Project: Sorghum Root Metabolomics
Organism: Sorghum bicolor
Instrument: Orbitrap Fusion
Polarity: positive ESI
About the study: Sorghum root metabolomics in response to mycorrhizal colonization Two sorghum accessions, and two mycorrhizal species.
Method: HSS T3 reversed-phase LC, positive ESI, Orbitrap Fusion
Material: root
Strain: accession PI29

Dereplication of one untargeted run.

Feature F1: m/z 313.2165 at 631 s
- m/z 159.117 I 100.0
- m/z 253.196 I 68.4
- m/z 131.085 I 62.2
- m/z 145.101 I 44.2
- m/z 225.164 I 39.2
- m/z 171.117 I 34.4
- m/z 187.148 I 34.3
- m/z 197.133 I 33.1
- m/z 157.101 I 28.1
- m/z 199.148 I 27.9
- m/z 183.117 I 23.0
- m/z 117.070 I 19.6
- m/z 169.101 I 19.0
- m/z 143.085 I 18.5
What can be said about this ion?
The ion is C21H29O2+. Confidence 1.00.
Peaks:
- m/z 225.164 C17H21+
- m/z 199.148 C15H19+
- m/z 197.133 C15H17+
- m/z 187.148 C14H19+
- m/z 183.117 C14H15+
- m/z 171.117 C13H15+
- m/z 169.101 C13H13+
- m/z 159.117 C12H15+
- m/z 157.101 C12H13+
- m/z 145.101 C11H13+
- m/z 143.085 C11H11+
- m/z 131.085 C10H11+
- m/z 117.070 C9H9+

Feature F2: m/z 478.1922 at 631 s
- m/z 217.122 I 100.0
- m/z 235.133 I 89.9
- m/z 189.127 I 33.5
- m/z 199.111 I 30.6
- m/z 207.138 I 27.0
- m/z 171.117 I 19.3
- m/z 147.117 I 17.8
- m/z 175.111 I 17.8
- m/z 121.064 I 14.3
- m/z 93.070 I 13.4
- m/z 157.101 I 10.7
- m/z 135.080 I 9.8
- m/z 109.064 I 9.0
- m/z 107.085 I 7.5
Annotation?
Ion formula probably C20H32NO12+. Confidence 0.73.
Peaks:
- m/z 235.133 C14H19O3+
- m/z 217.122 C14H17O2+
- m/z 207.138 C13H19O2+
- m/z 199.111 C14H15O+
- m/z 189.127 C13H17O+
- m/z 175.111 C12H15O+
- m/z 171.117 C13H15+
- m/z 157.101 C12H13+
- m/z 147.117 C11H15+
- m/z 135.080 C9H11O+
- m/z 121.064 C8H9O+
- m/z 109.064 C7H9O+
- m/z 107.085 C8H11+
- m/z 93.070 C7H9+

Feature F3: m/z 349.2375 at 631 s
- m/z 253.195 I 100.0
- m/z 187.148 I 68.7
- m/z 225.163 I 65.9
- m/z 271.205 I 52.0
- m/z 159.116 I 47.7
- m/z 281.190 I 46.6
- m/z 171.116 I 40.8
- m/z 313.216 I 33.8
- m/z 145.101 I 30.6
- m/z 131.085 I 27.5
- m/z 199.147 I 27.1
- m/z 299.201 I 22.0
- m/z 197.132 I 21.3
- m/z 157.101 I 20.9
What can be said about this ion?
The ion is C21H33O4+. Confidence 1.00.
Peaks:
- m/z 313.216 C21H29O2+
- m/z 299.201 C20H27O2+
- m/z 281.190 C20H25O+
- m/z 271.205 C19H27O+
- m/z 253.195 C19H25+
- m/z 199.147 C15H19+
- m/z 187.148 C14H19+
- m/z 171.116 C13H15+
- m/z 159.116 C12H15+
- m/z 157.101 C12H13+
- m/z 145.101 C11H13+
- m/z 131.085 C10H11+

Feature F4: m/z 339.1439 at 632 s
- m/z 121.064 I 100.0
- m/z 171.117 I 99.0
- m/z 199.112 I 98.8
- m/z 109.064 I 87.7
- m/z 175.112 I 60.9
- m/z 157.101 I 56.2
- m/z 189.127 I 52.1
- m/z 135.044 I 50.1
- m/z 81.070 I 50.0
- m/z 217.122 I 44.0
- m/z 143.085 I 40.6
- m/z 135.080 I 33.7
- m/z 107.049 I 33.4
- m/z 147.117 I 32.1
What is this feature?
The ion is best explained as C17H23O7+.
Peaks:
- m/z 217.122 C14H17O2+
- m/z 199.112 C14H15O+
- m/z 189.127 C13H17O+
- m/z 175.112 C12H15O+
- m/z 171.117 C13H15+
- m/z 157.101 C12H13+
- m/z 147.117 C11H15+
- m/z 143.085 C11H11+
- m/z 135.080 C9H11O+
- m/z 135.044 C8H7O2+
- m/z 121.064 C8H9O+
- m/z 109.064 C7H9O+
- m/z 107.049 C7H7O+
- m/z 81.070 C6H9+

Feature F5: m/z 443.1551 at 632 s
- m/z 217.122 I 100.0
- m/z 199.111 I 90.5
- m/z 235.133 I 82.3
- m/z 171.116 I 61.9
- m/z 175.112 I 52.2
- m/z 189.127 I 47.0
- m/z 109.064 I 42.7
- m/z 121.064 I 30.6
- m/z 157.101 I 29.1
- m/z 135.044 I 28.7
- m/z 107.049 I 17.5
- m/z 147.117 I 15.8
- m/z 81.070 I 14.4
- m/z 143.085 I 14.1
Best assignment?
Formula only (level 4): C20H26O11, [M+H]+.
Peaks:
- m/z 235.133 C14H19O3+
- m/z 217.122 C14H17O2+
- m/z 199.111 C14H15O+
- m/z 189.127 C13H17O+
- m/z 175.112 C12H15O+
- m/z 171.116 C13H15+
- m/z 157.101 C12H13+
- m/z 147.117 C11H15+
- m/z 143.085 C11H11+
- m/z 135.044 C8H7O2+
- m/z 121.064 C8H9O+
- m/z 109.064 C7H9O+
- m/z 107.049 C7H7O+
- m/z 81.070 C6H9+

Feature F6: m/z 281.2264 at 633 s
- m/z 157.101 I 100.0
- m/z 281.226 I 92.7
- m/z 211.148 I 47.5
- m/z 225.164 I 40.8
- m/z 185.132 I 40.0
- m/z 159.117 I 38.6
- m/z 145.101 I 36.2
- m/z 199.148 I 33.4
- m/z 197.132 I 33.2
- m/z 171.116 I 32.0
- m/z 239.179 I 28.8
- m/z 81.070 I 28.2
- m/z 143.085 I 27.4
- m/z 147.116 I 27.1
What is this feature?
The ion is C21H29+. Confidence 1.00.
Peaks:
- m/z 281.226 precursor
- m/z 239.179 C18H23+
- m/z 225.164 C17H21+
- m/z 211.148 C16H19+
- m/z 199.148 C15H19+
- m/z 197.132 C15H17+
- m/z 185.132 C14H17+
- m/z 171.116 C13H15+
- m/z 159.117 C12H15+
- m/z 157.101 C12H13+
- m/z 147.116 C11H15+
- m/z 145.101 C11H13+
- m/z 143.085 C11H11+
- m/z 81.070 C6H9+

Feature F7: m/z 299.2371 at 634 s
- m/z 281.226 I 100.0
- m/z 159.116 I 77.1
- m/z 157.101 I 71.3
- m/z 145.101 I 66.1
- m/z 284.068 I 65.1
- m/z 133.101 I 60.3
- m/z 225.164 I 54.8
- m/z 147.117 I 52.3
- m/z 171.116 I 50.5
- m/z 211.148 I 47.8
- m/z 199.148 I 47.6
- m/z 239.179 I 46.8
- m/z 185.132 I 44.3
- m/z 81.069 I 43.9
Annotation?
The ion is C21H31O+. Class: Steroids and steroid derivatives. Confidence 1.00.
Peaks:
- m/z 281.226 C21H29+
- m/z 239.179 C18H23+
- m/z 225.164 C17H21+
- m/z 211.148 C16H19+
- m/z 199.148 C15H19+
- m/z 185.132 C14H17+
- m/z 171.116 C13H15+
- m/z 159.116 C12H15+
- m/z 157.101 C12H13+
- m/z 147.117 C11H15+
- m/z 145.101 C11H13+
- m/z 133.101 C10H13+
- m/z 81.069 C6H9+
Structure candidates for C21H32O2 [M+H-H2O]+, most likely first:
- 0.29 5beta-pregnan-3,20-dione, CC(=O)C1CCC2C3CCC4CC(=O)CCC4(C)C3CCC12C
- 0.04 C=C1CCC2C3CCC4CC(C)(O)CCC4(C=O)C3CCC12C
- 0.67 none of these

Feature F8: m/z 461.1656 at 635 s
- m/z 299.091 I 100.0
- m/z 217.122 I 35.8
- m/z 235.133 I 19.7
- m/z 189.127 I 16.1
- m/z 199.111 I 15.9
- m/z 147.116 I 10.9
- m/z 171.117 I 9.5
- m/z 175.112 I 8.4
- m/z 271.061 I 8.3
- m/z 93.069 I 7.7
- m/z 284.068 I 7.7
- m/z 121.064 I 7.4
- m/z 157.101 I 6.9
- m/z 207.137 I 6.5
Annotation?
Ion C20H29O12+, likely [M+H]+ of C20H28O12; structure open. This ion alone may not settle the call. Confidence 0.91.
Peaks:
- m/z 299.091 C17H15O5+
- m/z 235.133 C14H19O3+
- m/z 217.122 C14H17O2+
- m/z 207.137 C13H19O2+
- m/z 199.111 C14H15O+
- m/z 189.127 C13H17O+
- m/z 175.112 C12H15O+
- m/z 171.117 C13H15+
- m/z 157.101 C12H13+
- m/z 147.116 C11H15+
- m/z 121.064 C8H9O+
- m/z 93.069 C7H9+

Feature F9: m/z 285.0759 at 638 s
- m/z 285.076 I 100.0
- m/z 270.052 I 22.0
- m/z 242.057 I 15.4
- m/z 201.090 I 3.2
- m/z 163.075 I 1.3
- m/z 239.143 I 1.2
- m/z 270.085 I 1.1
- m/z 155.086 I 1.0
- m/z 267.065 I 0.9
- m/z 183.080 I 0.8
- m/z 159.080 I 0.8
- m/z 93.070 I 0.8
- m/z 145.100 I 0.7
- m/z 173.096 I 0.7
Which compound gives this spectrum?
The ion is C16H13O5+. Confidence 1.00.
Peaks:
- m/z 285.076 precursor
- m/z 270.052 C15H10O5+•
- m/z 242.057 C14H10O4+•
- m/z 201.090 C13H13O2+
- m/z 155.086 C12H11+

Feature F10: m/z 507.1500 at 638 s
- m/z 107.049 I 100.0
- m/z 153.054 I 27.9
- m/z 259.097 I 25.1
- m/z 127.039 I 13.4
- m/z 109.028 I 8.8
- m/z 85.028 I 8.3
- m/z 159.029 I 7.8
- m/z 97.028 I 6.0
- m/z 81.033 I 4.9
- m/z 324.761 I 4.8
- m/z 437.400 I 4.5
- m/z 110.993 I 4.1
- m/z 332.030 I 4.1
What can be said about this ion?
The ion is C24H27O12+. Confidence 1.00.
Peaks:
- m/z 259.097 C15H15O4+
- m/z 159.029 C6H7O5+
- m/z 153.054 C8H9O3+
- m/z 127.039 C6H7O3+
- m/z 110.993 CH3O6+
- m/z 109.028 C6H5O2+
- m/z 107.049 C7H7O+
- m/z 97.028 C5H5O2+
- m/z 85.028 C4H5O2+
- m/z 81.033 C5H5O+

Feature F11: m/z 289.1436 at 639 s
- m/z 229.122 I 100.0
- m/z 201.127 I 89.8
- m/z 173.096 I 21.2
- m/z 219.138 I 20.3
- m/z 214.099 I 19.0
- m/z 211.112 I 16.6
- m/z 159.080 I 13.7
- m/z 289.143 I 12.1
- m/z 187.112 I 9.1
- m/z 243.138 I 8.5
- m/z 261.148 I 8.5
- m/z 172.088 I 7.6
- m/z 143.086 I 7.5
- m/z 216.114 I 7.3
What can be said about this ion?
The ion is C17H21O4+. Confidence 1.00.
Peaks:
- m/z 289.143 precursor
- m/z 261.148 C16H21O3+
- m/z 243.138 C16H19O2+
- m/z 229.122 C15H17O2+
- m/z 219.138 C14H19O2+
- m/z 214.099 C14H14O2+•
- m/z 211.112 C15H15O+
- m/z 201.127 C14H17O+
- m/z 187.112 C13H15O+
- m/z 173.096 C12H13O+
- m/z 159.080 C11H11O+
- m/z 143.086 C11H11+

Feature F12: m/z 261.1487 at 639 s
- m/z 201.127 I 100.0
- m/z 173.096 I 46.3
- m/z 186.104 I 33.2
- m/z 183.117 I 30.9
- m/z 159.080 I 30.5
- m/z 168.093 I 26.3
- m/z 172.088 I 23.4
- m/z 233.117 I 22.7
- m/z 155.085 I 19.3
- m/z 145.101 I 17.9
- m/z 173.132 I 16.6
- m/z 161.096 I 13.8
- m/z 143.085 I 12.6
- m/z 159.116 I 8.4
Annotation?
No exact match. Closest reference: 3-(2,2-dimethyl(2H-3,4,5,6-tetrahydropyran-4-yl))-3-(4-methylphenyl)propanoic acid, Cc1ccc(C(CC(=O)O)C2CCOC(C)(C)C2)cc1 ([M+H-H2O]+ 259.1693), shifted by +1.9793 (+O -CH2). (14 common, 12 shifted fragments) That gives C16H21O3+. The link is tentative.
Peaks:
- m/z 201.127 C14H17O+
- m/z 186.104 C13H14O+•
- m/z 183.117 C14H15+
- m/z 173.132 C13H17+
- m/z 173.096 C12H13O+
- m/z 172.088 C12H12O+•
- m/z 161.096 C11H13O+
- m/z 159.116 C12H15+
- m/z 159.080 C11H11O+
- m/z 155.085 C12H11+
- m/z 145.101 C11H13+
- m/z 143.085 C11H11+

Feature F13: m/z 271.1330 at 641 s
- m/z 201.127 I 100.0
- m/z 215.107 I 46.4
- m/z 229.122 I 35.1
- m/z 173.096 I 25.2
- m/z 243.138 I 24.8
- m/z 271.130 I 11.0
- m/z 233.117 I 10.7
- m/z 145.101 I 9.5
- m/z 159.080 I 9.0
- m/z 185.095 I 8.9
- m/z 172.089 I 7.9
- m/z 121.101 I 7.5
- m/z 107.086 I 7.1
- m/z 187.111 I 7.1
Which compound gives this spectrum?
The ion is C17H19O3+. Confidence 0.99.
Peaks:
- m/z 271.130 precursor
- m/z 243.138 C16H19O2+
- m/z 233.117 C14H17O3+
- m/z 229.122 C15H17O2+
- m/z 215.107 C14H15O2+
- m/z 201.127 C14H17O+
- m/z 187.111 C13H15O+
- m/z 185.095 C13H13O+
- m/z 173.096 C12H13O+
- m/z 159.080 C11H11O+
- m/z 145.101 C11H13+
- m/z 121.101 C9H13+
- m/z 107.086 C8H11+

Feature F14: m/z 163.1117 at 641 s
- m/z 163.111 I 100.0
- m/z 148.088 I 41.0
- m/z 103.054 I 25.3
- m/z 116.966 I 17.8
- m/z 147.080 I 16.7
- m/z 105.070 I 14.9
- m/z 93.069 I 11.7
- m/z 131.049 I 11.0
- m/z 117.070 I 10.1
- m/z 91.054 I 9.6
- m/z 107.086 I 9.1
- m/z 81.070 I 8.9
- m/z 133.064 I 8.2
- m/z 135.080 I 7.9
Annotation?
The ion is C11H15O+. Confidence 1.00.
Peaks:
- m/z 163.111 precursor
- m/z 148.088 C10H12O+•
- m/z 147.080 C10H11O+
- m/z 135.080 C9H11O+
- m/z 133.064 C9H9O+
- m/z 117.070 C9H9+
- m/z 107.086 C8H11+
- m/z 105.070 C8H9+
- m/z 103.054 C8H7+
- m/z 93.069 C7H9+
- m/z 91.054 C7H7+
- m/z 81.070 C6H9+

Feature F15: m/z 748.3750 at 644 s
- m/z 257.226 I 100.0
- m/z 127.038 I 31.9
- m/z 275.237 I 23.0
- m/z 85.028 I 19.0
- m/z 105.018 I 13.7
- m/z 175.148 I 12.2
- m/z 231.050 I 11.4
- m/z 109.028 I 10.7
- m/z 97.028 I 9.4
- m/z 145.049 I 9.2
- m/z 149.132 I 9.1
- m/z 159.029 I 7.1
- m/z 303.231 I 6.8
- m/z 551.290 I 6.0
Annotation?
Ion C35H58NO16+, likely [M+NH4]+ of C35H54O16; structure open. Confidence 0.96.
Peaks:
- m/z 551.290 C22H47O15+
- m/z 303.231 C20H31O2+
- m/z 275.237 C19H31O+
- m/z 257.226 C19H29+
- m/z 231.050 C9H11O7+
- m/z 175.148 C13H19+
- m/z 159.029 C6H7O5+
- m/z 149.132 C11H17+
- m/z 145.049 C6H9O4+
- m/z 127.038 C6H7O3+
- m/z 109.028 C6H5O2+
- m/z 105.018 C3H5O4+
- m/z 97.028 C5H5O2+
- m/z 85.028 C4H5O2+

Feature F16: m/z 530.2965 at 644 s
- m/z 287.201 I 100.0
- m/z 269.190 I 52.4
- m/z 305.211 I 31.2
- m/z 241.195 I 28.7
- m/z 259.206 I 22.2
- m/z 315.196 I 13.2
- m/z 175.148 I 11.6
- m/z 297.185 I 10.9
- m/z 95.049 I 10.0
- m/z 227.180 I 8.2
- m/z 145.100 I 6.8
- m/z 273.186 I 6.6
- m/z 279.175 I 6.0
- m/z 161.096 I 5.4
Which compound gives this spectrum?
Ion C26H44NO10+, likely [M+NH4]+ of C26H40O10; structure open. Confidence 0.95.
Peaks:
- m/z 305.211 C19H29O3+
- m/z 287.201 C19H27O2+
- m/z 269.190 C19H25O+
- m/z 259.206 C18H27O+
- m/z 241.195 C18H25+
- m/z 175.148 C13H19+
- m/z 161.096 C11H13O+
- m/z 145.100 C11H13+
- m/z 95.049 C6H7O+

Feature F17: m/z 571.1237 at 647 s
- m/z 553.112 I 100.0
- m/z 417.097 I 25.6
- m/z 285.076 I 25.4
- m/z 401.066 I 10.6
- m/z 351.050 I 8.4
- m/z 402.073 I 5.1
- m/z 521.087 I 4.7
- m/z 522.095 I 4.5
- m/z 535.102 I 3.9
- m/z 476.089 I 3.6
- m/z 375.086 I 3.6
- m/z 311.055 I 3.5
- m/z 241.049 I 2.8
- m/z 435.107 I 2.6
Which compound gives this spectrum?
Ion C31H23O11+, likely [M+H]+ of C31H22O11; structure open. Confidence 0.87.
Peaks:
- m/z 553.112 C31H21O10+
- m/z 521.087 C30H17O9+
- m/z 417.097 C24H17O7+
- m/z 401.066 C23H13O7+
- m/z 351.050 C19H11O7+
- m/z 285.076 C16H13O5+

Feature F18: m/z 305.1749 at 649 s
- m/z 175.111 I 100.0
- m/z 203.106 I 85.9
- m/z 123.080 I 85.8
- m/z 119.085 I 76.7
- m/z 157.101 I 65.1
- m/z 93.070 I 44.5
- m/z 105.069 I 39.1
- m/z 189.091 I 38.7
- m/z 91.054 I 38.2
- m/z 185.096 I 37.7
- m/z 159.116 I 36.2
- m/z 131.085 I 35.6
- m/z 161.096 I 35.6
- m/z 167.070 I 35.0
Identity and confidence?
The ion is C18H25O4+. Confidence 1.00.
Peaks:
- m/z 203.106 C13H15O2+
- m/z 189.091 C12H13O2+
- m/z 185.096 C13H13O+
- m/z 175.111 C12H15O+
- m/z 167.070 C9H11O3+
- m/z 161.096 C11H13O+
- m/z 159.116 C12H15+
- m/z 157.101 C12H13+
- m/z 131.085 C10H11+
- m/z 123.080 C8H11O+
- m/z 119.085 C9H11+
- m/z 105.069 C8H9+
- m/z 93.070 C7H9+
- m/z 91.054 C7H7+

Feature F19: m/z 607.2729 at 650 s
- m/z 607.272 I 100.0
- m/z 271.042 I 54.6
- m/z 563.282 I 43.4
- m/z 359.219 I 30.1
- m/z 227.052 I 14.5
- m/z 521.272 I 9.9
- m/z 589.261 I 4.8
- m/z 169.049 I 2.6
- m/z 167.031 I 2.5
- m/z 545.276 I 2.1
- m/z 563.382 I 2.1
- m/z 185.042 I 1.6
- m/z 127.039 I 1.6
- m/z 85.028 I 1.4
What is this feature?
Ion C29H44NaO12+, likely [M+Na]+ of C29H44O12; structure open. Confidence 0.99.
Peaks:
- m/z 607.272 precursor
- m/z 589.261 C29H42NaO11+
- m/z 563.282 C28H44NaO10+
- m/z 359.219 C20H32NaO4+
- m/z 271.042 C9H12NaO8+
- m/z 227.052 C8H12NaO6+
- m/z 169.049 C8H9O4+
- m/z 167.031 C6H8NaO4+

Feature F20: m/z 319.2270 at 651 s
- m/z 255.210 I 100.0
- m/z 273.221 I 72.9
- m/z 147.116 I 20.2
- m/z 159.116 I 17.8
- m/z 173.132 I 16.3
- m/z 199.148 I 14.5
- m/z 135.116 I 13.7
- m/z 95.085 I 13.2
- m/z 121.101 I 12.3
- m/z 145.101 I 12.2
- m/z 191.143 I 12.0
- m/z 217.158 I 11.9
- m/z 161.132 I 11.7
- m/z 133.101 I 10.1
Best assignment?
The ion is C20H31O3+. Confidence 1.00.
Peaks:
- m/z 273.221 C19H29O+
- m/z 255.210 C19H27+
- m/z 217.158 C15H21O+
- m/z 199.148 C15H19+
- m/z 191.143 C13H19O+
- m/z 173.132 C13H17+
- m/z 161.132 C12H17+
- m/z 159.116 C12H15+
- m/z 147.116 C11H15+
- m/z 145.101 C11H13+
- m/z 135.116 C10H15+
- m/z 133.101 C10H13+
- m/z 121.101 C9H13+
- m/z 95.085 C7H11+

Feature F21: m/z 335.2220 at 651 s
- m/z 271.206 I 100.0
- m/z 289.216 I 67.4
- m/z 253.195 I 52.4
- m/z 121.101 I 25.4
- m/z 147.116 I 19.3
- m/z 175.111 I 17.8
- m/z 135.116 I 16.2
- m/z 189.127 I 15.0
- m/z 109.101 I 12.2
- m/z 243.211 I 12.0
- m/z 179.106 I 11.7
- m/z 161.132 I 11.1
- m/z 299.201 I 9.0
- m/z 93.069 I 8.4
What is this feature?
The ion is C20H31O4+. Confidence 1.00.
Peaks:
- m/z 289.216 C19H29O2+
- m/z 271.206 C19H27O+
- m/z 253.195 C19H25+
- m/z 243.211 C18H27+
- m/z 189.127 C13H17O+
- m/z 179.106 C11H15O2+
- m/z 175.111 C12H15O+
- m/z 161.132 C12H17+
- m/z 147.116 C11H15+
- m/z 135.116 C10H15+
- m/z 121.101 C9H13+
- m/z 109.101 C8H13+
- m/z 93.069 C7H9+

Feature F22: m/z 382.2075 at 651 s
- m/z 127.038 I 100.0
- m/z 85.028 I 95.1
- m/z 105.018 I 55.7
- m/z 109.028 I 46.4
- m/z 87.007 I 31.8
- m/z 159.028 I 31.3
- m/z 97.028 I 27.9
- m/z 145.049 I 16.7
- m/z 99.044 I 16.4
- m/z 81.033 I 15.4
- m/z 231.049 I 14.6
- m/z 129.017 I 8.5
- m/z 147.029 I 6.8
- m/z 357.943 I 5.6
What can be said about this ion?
Ion C16H32NO9+, likely [M+NH4]+ of C16H28O9; structure open. Class: Fatty Acyls. Confidence 1.00.
Peaks:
- m/z 159.028 C6H7O5+
- m/z 147.029 C5H7O5+
- m/z 145.049 C6H9O4+
- m/z 129.017 C5H5O4+
- m/z 127.038 C6H7O3+
- m/z 109.028 C6H5O2+
- m/z 105.018 C3H5O4+
- m/z 99.044 C5H7O2+
- m/z 97.028 C5H5O2+
- m/z 87.007 C3H3O3+
- m/z 85.028 C4H5O2+
- m/z 81.033 C5H5O+

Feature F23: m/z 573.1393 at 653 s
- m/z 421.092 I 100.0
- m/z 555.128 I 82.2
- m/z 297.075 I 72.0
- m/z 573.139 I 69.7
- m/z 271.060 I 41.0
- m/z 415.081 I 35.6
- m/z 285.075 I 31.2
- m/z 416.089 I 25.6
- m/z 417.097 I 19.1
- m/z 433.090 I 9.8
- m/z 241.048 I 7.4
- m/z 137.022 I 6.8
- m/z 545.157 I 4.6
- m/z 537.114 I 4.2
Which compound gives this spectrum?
Ion formula probably C31H25O11+. Confidence 0.51.
Peaks:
- m/z 573.139 precursor
- m/z 555.128 C31H23O10+
- m/z 433.090 C24H17O8+
- m/z 421.092 C23H17O8+
- m/z 417.097 C24H17O7+
- m/z 416.089 C24H16O7+•
- m/z 415.081 C24H15O7+
- m/z 297.075 C17H13O5+
- m/z 285.075 C16H13O5+
- m/z 271.060 C15H11O5+
- m/z 241.048 C14H9O4+
- m/z 137.022 C7H5O3+

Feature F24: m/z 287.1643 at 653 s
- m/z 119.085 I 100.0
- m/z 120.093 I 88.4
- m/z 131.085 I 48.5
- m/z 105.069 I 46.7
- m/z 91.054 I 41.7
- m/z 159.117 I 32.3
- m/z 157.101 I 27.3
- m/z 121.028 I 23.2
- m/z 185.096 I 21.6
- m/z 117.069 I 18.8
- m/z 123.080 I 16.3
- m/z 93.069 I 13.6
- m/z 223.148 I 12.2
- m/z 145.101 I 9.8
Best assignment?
The ion is C18H23O3+. Confidence 0.98.
Peaks:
- m/z 223.148 C17H19+
- m/z 185.096 C13H13O+
- m/z 159.117 C12H15+
- m/z 157.101 C12H13+
- m/z 145.101 C11H13+
- m/z 131.085 C10H11+
- m/z 123.080 C8H11O+
- m/z 121.028 C7H5O2+
- m/z 120.093 C9H12+•
- m/z 119.085 C9H11+
- m/z 117.069 C9H9+
- m/z 105.069 C8H9+
- m/z 93.069 C7H9+
- m/z 91.054 C7H7+

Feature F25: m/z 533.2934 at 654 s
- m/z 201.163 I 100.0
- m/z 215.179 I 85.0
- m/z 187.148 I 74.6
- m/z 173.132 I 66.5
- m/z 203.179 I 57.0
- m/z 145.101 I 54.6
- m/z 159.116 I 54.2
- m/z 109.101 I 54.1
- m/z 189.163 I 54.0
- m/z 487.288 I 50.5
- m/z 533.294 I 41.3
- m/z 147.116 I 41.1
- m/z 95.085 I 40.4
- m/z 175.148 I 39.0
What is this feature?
Precursor ion composition C30H45O6S+; no structure assigned.
Peaks:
- m/z 533.294 precursor
- m/z 487.288 C29H43O4S+
- m/z 215.179 C16H23+
- m/z 203.179 C15H23+
- m/z 201.163 C15H21+
- m/z 189.163 C14H21+
- m/z 187.148 C14H19+
- m/z 175.148 C13H19+
- m/z 173.132 C13H17+
- m/z 159.116 C12H15+
- m/z 147.116 C11H15+
- m/z 145.101 C11H13+
- m/z 109.101 C8H13+
- m/z 95.085 C7H11+

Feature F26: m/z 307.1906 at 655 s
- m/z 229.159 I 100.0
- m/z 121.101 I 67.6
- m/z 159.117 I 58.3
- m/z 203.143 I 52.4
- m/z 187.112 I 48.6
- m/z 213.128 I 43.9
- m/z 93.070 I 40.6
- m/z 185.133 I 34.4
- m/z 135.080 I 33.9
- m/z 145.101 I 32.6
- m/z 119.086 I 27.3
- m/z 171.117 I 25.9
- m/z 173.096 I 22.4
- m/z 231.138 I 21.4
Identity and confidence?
The ion is C18H27O4+. Confidence 1.00.
Peaks:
- m/z 231.138 C15H19O2+
- m/z 229.159 C16H21O+
- m/z 213.128 C15H17O+
- m/z 203.143 C14H19O+
- m/z 187.112 C13H15O+
- m/z 185.133 C14H17+
- m/z 173.096 C12H13O+
- m/z 171.117 C13H15+
- m/z 159.117 C12H15+
- m/z 145.101 C11H13+
- m/z 135.080 C9H11O+
- m/z 121.101 C9H13+
- m/z 119.086 C9H11+
- m/z 93.070 C7H9+

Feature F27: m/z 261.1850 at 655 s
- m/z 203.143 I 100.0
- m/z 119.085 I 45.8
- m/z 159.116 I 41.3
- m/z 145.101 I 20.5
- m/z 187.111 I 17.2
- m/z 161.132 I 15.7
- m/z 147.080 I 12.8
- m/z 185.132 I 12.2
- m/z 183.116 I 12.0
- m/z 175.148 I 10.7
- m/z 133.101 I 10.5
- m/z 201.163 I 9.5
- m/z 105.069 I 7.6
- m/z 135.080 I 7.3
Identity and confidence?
The ion is C17H25O2+. Confidence 0.99.
Peaks:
- m/z 203.143 C14H19O+
- m/z 201.163 C15H21+
- m/z 187.111 C13H15O+
- m/z 185.132 C14H17+
- m/z 183.116 C14H15+
- m/z 175.148 C13H19+
- m/z 161.132 C12H17+
- m/z 159.116 C12H15+
- m/z 147.080 C10H11O+
- m/z 145.101 C11H13+
- m/z 135.080 C9H11O+
- m/z 133.101 C10H13+
- m/z 119.085 C9H11+
- m/z 105.069 C8H9+

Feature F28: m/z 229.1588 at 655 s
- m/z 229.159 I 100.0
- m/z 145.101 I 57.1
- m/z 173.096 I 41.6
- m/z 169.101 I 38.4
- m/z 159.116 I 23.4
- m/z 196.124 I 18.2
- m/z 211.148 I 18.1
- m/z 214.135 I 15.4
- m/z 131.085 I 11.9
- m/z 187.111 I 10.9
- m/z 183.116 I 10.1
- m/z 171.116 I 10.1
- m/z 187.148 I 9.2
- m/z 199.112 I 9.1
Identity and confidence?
The ion is C16H21O+. Confidence 1.00.
Peaks:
- m/z 229.159 precursor
- m/z 214.135 C15H18O+•
- m/z 211.148 C16H19+
- m/z 199.112 C14H15O+
- m/z 196.124 C15H16+•
- m/z 187.148 C14H19+
- m/z 187.111 C13H15O+
- m/z 183.116 C14H15+
- m/z 173.096 C12H13O+
- m/z 171.116 C13H15+
- m/z 169.101 C13H13+
- m/z 159.116 C12H15+
- m/z 145.101 C11H13+
- m/z 131.085 C10H11+

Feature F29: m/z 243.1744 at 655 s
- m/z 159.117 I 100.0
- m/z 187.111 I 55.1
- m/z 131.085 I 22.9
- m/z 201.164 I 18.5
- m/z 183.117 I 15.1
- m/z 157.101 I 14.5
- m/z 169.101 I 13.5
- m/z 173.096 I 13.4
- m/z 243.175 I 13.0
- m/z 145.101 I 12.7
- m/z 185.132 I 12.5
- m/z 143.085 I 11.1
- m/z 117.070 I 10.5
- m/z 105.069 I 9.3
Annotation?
The ion is C17H23O+. Confidence 1.00.
Peaks:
- m/z 243.175 precursor
- m/z 201.164 C15H21+
- m/z 187.111 C13H15O+
- m/z 185.132 C14H17+
- m/z 183.117 C14H15+
- m/z 173.096 C12H13O+
- m/z 169.101 C13H13+
- m/z 159.117 C12H15+
- m/z 157.101 C12H13+
- m/z 145.101 C11H13+
- m/z 143.085 C11H11+
- m/z 131.085 C10H11+
- m/z 117.070 C9H9+
- m/z 105.069 C8H9+

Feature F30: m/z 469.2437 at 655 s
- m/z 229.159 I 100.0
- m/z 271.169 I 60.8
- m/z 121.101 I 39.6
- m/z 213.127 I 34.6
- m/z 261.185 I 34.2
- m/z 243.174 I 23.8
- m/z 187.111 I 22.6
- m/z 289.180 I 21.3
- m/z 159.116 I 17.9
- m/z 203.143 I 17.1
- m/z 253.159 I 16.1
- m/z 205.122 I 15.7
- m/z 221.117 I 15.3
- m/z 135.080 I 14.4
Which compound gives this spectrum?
The ion is C24H37O9+. Confidence 0.98.
Peaks:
- m/z 289.180 C18H25O3+
- m/z 271.169 C18H23O2+
- m/z 261.185 C17H25O2+
- m/z 253.159 C18H21O+
- m/z 243.174 C17H23O+
- m/z 229.159 C16H21O+
- m/z 221.117 C13H17O3+
- m/z 213.127 C15H17O+
- m/z 205.122 C13H17O2+
- m/z 203.143 C14H19O+
- m/z 187.111 C13H15O+
- m/z 159.116 C12H15+
- m/z 135.080 C9H11O+
- m/z 121.101 C9H13+
